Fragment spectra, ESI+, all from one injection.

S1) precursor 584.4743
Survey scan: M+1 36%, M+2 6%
567.446 : 0.09
371.228 : 0.07
285.279 : 0.08 = C18H37O2+
177.112 : 0.17 = C8H17O4+
133.086 : 0.51 = C6H13O3+
89.060 : 1.00 = C4H9O2+
85.102 : 0.17 = C6H13+
73.066 : 0.07 = C4H9O+
71.086 : 0.31 = C5H11+
57.071 : 0.39 = C4H9+
Result: Level 3: related to the [M+NH4]+ ion of Polidocanol, CCCCCCCCCCCCOCCOCCOCCOCCOCCOCCOCCOCCOCCO, with -O (-15.9949 Da). Formula C30H62O9, [M+NH4]+. Most simply one oxygen fewer (a deoxy form), position undetermined. Observed at 103 s. Energy setting: 40.

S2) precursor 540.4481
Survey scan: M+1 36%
523.420 : 0.16
327.201 : 0.13 = C14H31O8+
285.279 : 0.08 = C18H37O2+
177.112 : 0.17
133.086 : 0.52
89.060 : 1.00
85.102 : 0.19 = C6H13+
73.066 : 0.06 = C4H9O+
71.086 : 0.28 = C5H11+
57.071 : 0.35 = C4H9+
Result: Likely formula C28H58O8 ([M+NH4]+, ion C28H62NO8+). Observed at 106 s. Energy setting: 40.
Structure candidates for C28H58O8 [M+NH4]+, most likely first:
- CCCCCCCCCCCCCCOCCOCCOCCOCCOCCOCCOCCO (0.48)
- other (0.52)

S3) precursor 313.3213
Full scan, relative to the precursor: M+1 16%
313.321 : 1.00 = C19H41N2O+ precursor
158.191 : 0.10 = C10H24N+
156.138 : 0.04 = C9H18NO+
130.159 : 0.73 = C8H20N+
100.076 : 0.01
85.102 : 0.03
74.097 : 0.08 = C4H12N+
71.086 : 0.09 = C5H11+
58.066 : 0.01
57.071 : 0.31 = C4H9+
Result: Likely formula C19H40N2O ([M+H]+, ion C19H41N2O+). Observed at 112 s. Energy setting: 40.
Structure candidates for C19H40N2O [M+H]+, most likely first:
- 1-decyl-3-octylurea, CCCCCCCCCCNC(=O)NCCCCCCCC (0.50)
- other (0.50)

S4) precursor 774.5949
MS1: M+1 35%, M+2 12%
177.113 : 0.18 = C8H17O4+
133.086 : 0.48 = C6H13O3+
97.102 : 0.07 = C7H13+
89.060 : 1.00 = C4H9O2+
87.045 : 0.14 = C4H7O2+
85.102 : 0.15 = C6H13+
83.086 : 0.06 = C6H11+
73.066 : 0.09 = C4H9O+
71.086 : 0.24 = C5H11+
57.071 : 0.30 = C4H9+
Result: Likely formula C39H80O13 ([M+NH4]+, ion C39H84NO13+). Class: Organooxygen compounds. Observed at 113 s. Energy setting: 40.
Structure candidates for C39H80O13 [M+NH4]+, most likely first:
- CCCCCCCCCCCCCCCOCCOCCOCCOCCOCCOCCOCCOCCOCCOCCOCCOCCO (0.49)
- other (0.51)

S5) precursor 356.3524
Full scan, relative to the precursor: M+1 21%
356.352 : 0.85 = C22H46NO2+ precursor
338.342 : 0.08
104.071 : 0.02
100.076 : 1.00 = C5H10NO+
86.061 : 0.02
72.082 : 0.02
70.066 : 0.03
58.066 : 0.02
57.071 : 0.03
56.050 : 0.04 = C3H6N+
Result: Composition C22H46NO2+; not identified further. Observed at 120 s. Energy setting: 40.

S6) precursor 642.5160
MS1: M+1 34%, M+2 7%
299.295 : 0.09 = C19H39O2+
177.112 : 0.19 = C8H17O4+
133.086 : 0.54 = C6H13O3+
97.102 : 0.07 = C7H13+
89.060 : 1.00 = C4H9O2+
87.045 : 0.08 = C4H7O2+
85.102 : 0.17 = C6H13+
73.066 : 0.08 = C4H9O+
71.086 : 0.28 = C5H11+
57.071 : 0.35 = C4H9+
Result: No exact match. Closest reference: Polidocanol, CCCCCCCCCCCCOCCOCCOCCOCCOCCOCCOCCOCCOCCO ([M+NH4]+ 600.4681), shifted by +42.0470 (+C3H6). Formula C33H68O10, [M+NH4]+. Likely change: C3H6 more (longer chain). Observed at 120 s. Energy setting: 40.

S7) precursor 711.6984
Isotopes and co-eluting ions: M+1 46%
356.352 : 1.00 = C22H46NO2+
338.342 : 0.07
104.071 : 0.03
100.076 : 0.72 = C5H10NO+
86.061 : 0.01
70.066 : 0.02
60.082 : 0.02
58.066 : 0.01
57.071 : 0.02
56.050 : 0.03
Result: Ion formula probably C44H91N2O4+. Another ion of the same compound would help confirm this. Observed at 122 s. Energy setting: 40.

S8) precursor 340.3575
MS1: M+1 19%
340.357 : 1.00 = C22H46NO+ precursor
102.092 : 0.02 = C5H12NO+
88.076 : 0.12 = C4H10NO+
85.102 : 0.01 = C6H13+
84.081 : 0.01 = C5H10N+
71.086 : 0.02 = C5H11+
70.066 : 0.06 = C4H8N+
60.082 : 0.02 = C3H10N+
58.066 : 0.02 = C3H8N+
57.071 : 0.06 = C4H9+
Result: Likely formula C22H45NO ([M+H]+, ion C22H46NO+). Observed at 126 s. Energy setting: 40.
Structure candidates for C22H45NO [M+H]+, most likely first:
- 4-octadecylmorpholine, CCCCCCCCCCCCCCCCCCN1CCOCC1 (0.33)
- other (0.67)

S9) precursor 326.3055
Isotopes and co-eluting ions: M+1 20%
326.305 : 0.73 = C20H40NO2+ precursor
109.102 : 0.02 = C8H13+
95.086 : 0.04 = C7H11+
88.076 : 1.00 = C4H10NO+
85.102 : 0.03 = C6H13+
81.071 : 0.03 = C6H9+
71.086 : 0.07 = C5H11+
70.066 : 0.08 = C4H8N+
67.055 : 0.02 = C5H7+
57.071 : 0.13 = C4H9+
Result: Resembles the [M+H]+ spectrum of Palmitoylethanolamide (CCCCCCCCCCCCCCCC(=O)NCCO, m/z 300.2897); the precursor differs by +C2H2. Ion C20H40NO2+, neutral C20H39NO2. Likely change: C2H2 more (two carbons and a double bond). Observed at 129 s. Energy setting: 40.

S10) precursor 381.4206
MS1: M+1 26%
381.420 : 1.00 = C25H53N2+ precursor
213.233 : 0.07 = C13H29N2+
186.222 : 0.01 = C12H28N+
85.102 : 0.01 = C6H13+
71.086 : 0.02 = C5H11+
57.071 : 0.04 = C4H9+
Result: Likely formula C25H52N2 ([M+H]+, ion C25H53N2+). Class: Organonitrogen compounds. Observed at 148 s. Energy setting: 40.
Structure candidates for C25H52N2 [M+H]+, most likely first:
- N,N'-didodecylmethanimidamide, CCCCCCCCCCCCN=CNCCCCCCCCCCCC (0.30)
- N,N-didodecylmethanimidamide, CCCCCCCCCCCCN(C=N)CCCCCCCCCCCC (0.05)
- other (0.65)

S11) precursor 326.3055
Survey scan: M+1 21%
326.305 : 1.00 = C20H40NO2+ precursor
102.055 : 0.18 = C4H8NO2+
98.060 : 0.01 = C5H8NO+
88.076 : 0.01 = C4H10NO+
85.102 : 0.01 = C6H13+
71.086 : 0.03 = C5H11+
70.066 : 0.01 = C4H8N+
58.066 : 0.01 = C3H8N+
57.071 : 0.07 = C4H9+
56.050 : 0.15 = C3H6N+
Result: Likely formula C20H39NO2 ([M+H]+, ion C20H40NO2+). Observed at 150 s. Energy setting: 40.
Structure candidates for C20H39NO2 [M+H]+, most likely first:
- 1-(hexadecylamino)cyclopropane-1-carboxylic acid, CCCCCCCCCCCCCCCCNC1(C(=O)O)CC1 (0.16)
- other (0.84)

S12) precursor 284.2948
284.295 : 1.00 = C18H38NO+ precursor
195.148 : 0.01
181.134 : 0.02
153.102 : 0.02
97.065 : 0.01
85.102 : 0.02 = C6H13+
72.082 : 0.02 = C4H10N+
60.082 : 0.02 = C3H10N+
60.045 : 0.28 = C2H6NO+
57.071 : 0.09 = C4H9+
Result: Likely formula C18H37NO ([M+H]+, ion C18H38NO+). Observed at 166 s. Energy setting: 40.
Structure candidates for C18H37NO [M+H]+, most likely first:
- N-hexadecylacetamide, CCCCCCCCCCCCCCCCNC(C)=O (0.46)
- other (0.54)

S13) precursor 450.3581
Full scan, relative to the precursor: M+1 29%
433.207 : 0.02
167.035 : 0.01
155.071 : 0.02
149.023 : 0.12 = C8H5O3+
71.086 : 0.02
68.996 : 0.03
60.082 : 1.00 = C3H10N+
57.071 : 0.01
Result: Composition C27H48NO4+; not identified further. Observed at 172 s. Energy setting: 40.

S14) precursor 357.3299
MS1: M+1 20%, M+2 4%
357.330 : 0.31 = C21H45N2S+ precursor
172.116 : 0.20 = C9H18NS+
130.159 : 1.00 = C8H20N+
116.053 : 0.10 = C5H10NS+
74.097 : 0.10 = C4H12N+
71.086 : 0.02
59.991 : 0.08 = CH2NS+
57.071 : 0.24 = C4H9+
Result: Likely formula C21H44N2S ([M+H]+, ion C21H45N2S+). Observed at 172 s. Energy setting: 40.
Structure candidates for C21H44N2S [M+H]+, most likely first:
- CCCCCCCCCCCCNC(=S)N(CCCC)CCCC (in silico) (0.22)
- other (0.78)

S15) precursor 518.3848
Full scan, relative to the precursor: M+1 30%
458.314 : 0.01
453.947 : 0.01
128.107 : 1.00 = C7H14NO+
116.107 : 0.02
99.081 : 0.20 = C6H11O+
89.060 : 0.01
85.066 : 0.11 = C5H9O+
67.055 : 0.02
58.066 : 0.03
57.071 : 0.03
Result: Ion formula probably C31H52NO5+. Observed at 173 s. Energy setting: 40.

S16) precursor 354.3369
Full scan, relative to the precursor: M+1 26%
354.337 : 0.81 = C22H44NO2+ precursor
103.076 : 0.08 = C5H11O2+
95.086 : 0.04
88.076 : 1.00 = C4H10NO+
85.102 : 0.03
81.071 : 0.03
71.086 : 0.06 = C5H11+
70.066 : 0.09 = C4H8N+
58.066 : 0.03
57.071 : 0.12 = C4H9+
Result: Likely formula C22H43NO2 ([M+H]+, ion C22H44NO2+). Observed at 188 s. Energy setting: 40.
Structure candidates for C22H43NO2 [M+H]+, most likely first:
- 1-morpholin-4-yloctadecan-1-one, CCCCCCCCCCCCCCCCCC(=O)N1CCOCC1 (0.27)
- other (0.73)

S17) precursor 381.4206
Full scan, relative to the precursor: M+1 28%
381.420 : 1.00 = C25H53N2+ precursor
213.233 : 0.06 = C13H29N2+
186.222 : 0.01 = C12H28N+
71.086 : 0.02 = C5H11+
57.071 : 0.04 = C4H9+
Result: Likely formula C25H52N2 ([M+H]+, ion C25H53N2+). Class: Organonitrogen compounds. Observed at 188 s. Energy setting: 40.
Structure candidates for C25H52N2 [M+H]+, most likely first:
- N,N'-didodecylmethanimidamide, CCCCCCCCCCCCN=CNCCCCCCCCCCCC (0.30)
- N,N-didodecylmethanimidamide, CCCCCCCCCCCCN(C=N)CCCCCCCCCCCC (0.05)
- other (0.65)

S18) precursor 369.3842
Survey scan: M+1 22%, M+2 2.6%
369.385 : 1.00 = C23H49N2O+ precursor
186.222 : 0.12 = C12H28N+
158.190 : 0.15 = C10H24N+
85.102 : 0.06 = C6H13+
71.086 : 0.11 = C5H11+
60.082 : 0.02 = C3H10N+
57.071 : 0.24 = C4H9+
Result: Likely formula C23H48N2O ([M+H]+, ion C23H49N2O+). Observed at 208 s. Energy setting: 40.
Structure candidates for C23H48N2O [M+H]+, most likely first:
- 1-decyl-3-dodecylurea, CCCCCCCCCCCCNC(=O)NCCCCCCCCCC (0.48)
- other (0.52)

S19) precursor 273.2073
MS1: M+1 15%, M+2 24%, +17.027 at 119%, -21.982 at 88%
273.208 : 1.00 = C16H25N4+ precursor
256.182 : 0.14 = C16H22N3+ loss of NH3
216.150 : 0.42 = C13H18N3+ loss of C3H7N
199.123 : 0.13 = C13H15N2+ loss of C3H10N2
189.139 : 0.16 = C12H17N2+ loss of C4H8N2
172.112 : 0.14 = C12H14N+
160.100 : 0.21 = C10H12N2+•
159.092 : 0.49 = C10H11N2+
132.081 : 0.22 = C9H10N+
58.066 : 0.16 = C3H8N+
Result: Ion C16H25N4+; neutral C16H24N4, RDBE 7; structure open. Observed at 219 s. Energy setting: 40.

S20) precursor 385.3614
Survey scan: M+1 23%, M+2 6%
385.361 : 0.48 = C23H49N2S+ precursor
172.116 : 0.20 = C9H18NS+
158.191 : 0.03
130.159 : 1.00 = C8H20N+
116.053 : 0.11 = C5H10NS+
85.102 : 0.02
74.097 : 0.10 = C4H12N+
71.086 : 0.03
59.991 : 0.09 = CH2NS+
57.071 : 0.29 = C4H9+
Result: Likely formula C23H48N2S ([M+H]+, ion C23H49N2S+). Observed at 224 s. Energy setting: 40.
Structure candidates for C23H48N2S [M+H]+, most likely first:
- CCCCCCCCCCCCCCNC(=S)N(CCCC)CCCC (in silico) (0.22)
- other (0.78)

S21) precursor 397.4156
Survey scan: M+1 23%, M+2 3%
397.415 : 1.00 = C25H53N2O+ precursor
186.222 : 0.21 = C12H28N+
85.102 : 0.04 = C6H13+
71.086 : 0.10 = C5H11+
57.071 : 0.20 = C4H9+
Result: Likely formula C25H52N2O ([M+H]+, ion C25H53N2O+). Observed at 266 s. Energy setting: 40.
Structure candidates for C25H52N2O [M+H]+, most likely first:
- 1,3-didodecylurea, CCCCCCCCCCCCNC(=O)NCCCCCCCCCCCC (0.45)
- other (0.55)

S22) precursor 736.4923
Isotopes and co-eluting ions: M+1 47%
595.472 : 1.00
117.070 : 0.10 = C9H9+
105.070 : 0.11 = C8H9+
95.086 : 0.14 = C7H11+
93.070 : 0.11 = C7H9+
91.055 : 0.25 = C7H7+
81.071 : 0.16 = C6H9+
79.055 : 0.14 = C6H7+
67.055 : 0.22 = C5H7+
57.071 : 0.15 = C4H9+
Result: [M+H]+ of PE 36:6, C41H70NO8P (rule-based lipid annotation). Observed at 290 s. Energy setting: 40.

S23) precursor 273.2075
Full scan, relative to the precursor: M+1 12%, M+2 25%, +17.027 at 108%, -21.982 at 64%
273.207 : 1.00 = C16H25N4+ precursor
256.181 : 0.14 = C16H22N3+ loss of NH3
216.150 : 0.46 = C13H18N3+ loss of C3H7N
199.123 : 0.14 = C13H15N2+ loss of C3H10N2
189.139 : 0.17 = C12H17N2+ loss of C4H8N2
172.112 : 0.15
160.100 : 0.24 = C10H12N2+•
159.092 : 0.46 = C10H11N2+
132.081 : 0.16 = C9H10N+
58.066 : 0.17 = C3H8N+
Result: Level 4: C16H24N4 | [M+H]+. Observed at 316 s. Energy setting: 40.

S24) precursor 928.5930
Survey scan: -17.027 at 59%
651.534 : 1.00 = C36H76O7P+
184.073 : 0.61 = C5H15NO4P+
125.000 : 0.11 = C2H6O4P+
123.092 : 0.09
95.086 : 0.11 = C7H11+
93.071 : 0.09 = C7H9+
91.055 : 0.19 = C7H7+
86.097 : 0.13
79.055 : 0.12 = C6H7+
67.055 : 0.15 = C5H7+
Result: Composition C49H87NO13P+; not identified further. Another ion of the same compound would help confirm this. Observed at 352 s. Energy setting: 40.

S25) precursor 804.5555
663.536 : 0.25
184.074 : 1.00 = C5H15NO4P+
125.000 : 0.20 = C2H6O4P+
95.086 : 0.05 = C7H11+
91.055 : 0.06 = C7H7+
86.097 : 0.30 = C5H12N+
81.071 : 0.05 = C6H9+
79.055 : 0.05 = C6H7+
67.055 : 0.06 = C5H7+
60.082 : 0.06 = C3H10N+
Result: Composition C46H79NO8P+; not identified further. Observed at 439 s. Energy setting: 40.

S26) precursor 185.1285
185.130 : 1.00 = C9H17N2O2+ precursor
168.138 : 0.51
167.129 : 0.54
127.095 : 0.61
125.096 : 0.43 = C8H13O+ loss of CH4N2O
99.081 : 0.51 = C6H11O+ loss of C3H6N2O
84.081 : 0.72 = C5H10N+
72.082 : 0.41 = C4H10N+
70.066 : 0.34 = C4H8N+
58.066 : 0.63 = C3H8N+
Result: Composition C9H17N2O2+; not identified further. Another ion of the same compound would help confirm this. Observed at 500 s. Energy setting: 40.

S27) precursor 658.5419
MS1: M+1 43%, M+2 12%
385.274 : 0.17 = C25H37O3+
313.274 : 1.00 = C19H37O3+
95.086 : 0.20 = C7H11+
93.071 : 0.15 = C7H9+
91.055 : 0.22 = C7H7+
81.071 : 0.21 = C6H9+
79.055 : 0.18 = C6H7+
71.086 : 0.16 = C5H11+
67.055 : 0.24 = C5H7+
57.071 : 0.31 = C4H9+
Result: Level 3: DG 16:0_22:6 | C41H68O5 | [M+NH4]+. Observed at 579 s. Energy setting: 40.

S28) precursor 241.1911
241.193 : 0.47 = C13H25N2O2+ precursor
181.134 : 1.00 = C10H17N2O+ loss of C3H8O
177.139 : 0.25 = C11H17N2+ loss of C2H8O2
164.107 : 0.40 = C10H14NO+ loss of C3H11NO
137.108 : 0.15 = C8H13N2+
135.092 : 0.16
121.089 : 0.11 = C8H11N+•
95.061 : 0.12 = C5H7N2+
71.050 : 0.19 = C4H7O+
58.066 : 0.20 = C3H8N+
Result: Composition C13H25N2O2+; not identified further. Another ion of the same compound would help confirm this. Observed at 827 s. Energy setting: 40.

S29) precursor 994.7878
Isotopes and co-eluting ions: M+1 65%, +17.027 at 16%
649.520 : 1.00 = C43H69O4+
647.505 : 0.43 = C43H67O4+
131.086 : 0.39 = C10H11+
117.070 : 0.35 = C9H9+
105.070 : 0.41 = C8H9+
95.086 : 0.46 = C7H11+
93.071 : 0.45 = C7H9+
91.055 : 0.84 = C7H7+
81.071 : 0.68 = C6H9+
79.055 : 0.58 = C6H7+
Result: Composition C65H104NO6+; not identified further. Observed at 904 s. Energy setting: 40.

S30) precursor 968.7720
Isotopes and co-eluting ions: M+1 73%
647.503 : 0.70 = C43H67O4+
623.505 : 0.57 = C41H67O4+
105.070 : 0.52 = C8H9+
95.086 : 0.48 = C7H11+
93.070 : 0.45 = C7H9+
91.055 : 1.00 = C7H7+
89.060 : 0.44
81.071 : 0.59 = C6H9+
79.055 : 0.68 = C6H7+
67.055 : 0.70 = C5H7+
Result: Composition C63H102NO6+; not identified further. Class: Glycerolipids. Observed at 905 s. Energy setting: 40.

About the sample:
Organism: Mus musculus
Acquired on: Thermo Q Exactive Plus Orbitrap
Study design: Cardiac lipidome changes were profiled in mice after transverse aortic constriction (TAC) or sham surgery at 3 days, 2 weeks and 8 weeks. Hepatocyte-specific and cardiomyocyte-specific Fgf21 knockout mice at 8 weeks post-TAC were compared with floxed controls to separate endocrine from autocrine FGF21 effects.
Method: positive ion mode, reversed phase C18
Time: 8 weeks post-surgery
Treatment: sham surgery (control)
Material: heart
Genotype: Fgf21 floxed control (wild type)
Project: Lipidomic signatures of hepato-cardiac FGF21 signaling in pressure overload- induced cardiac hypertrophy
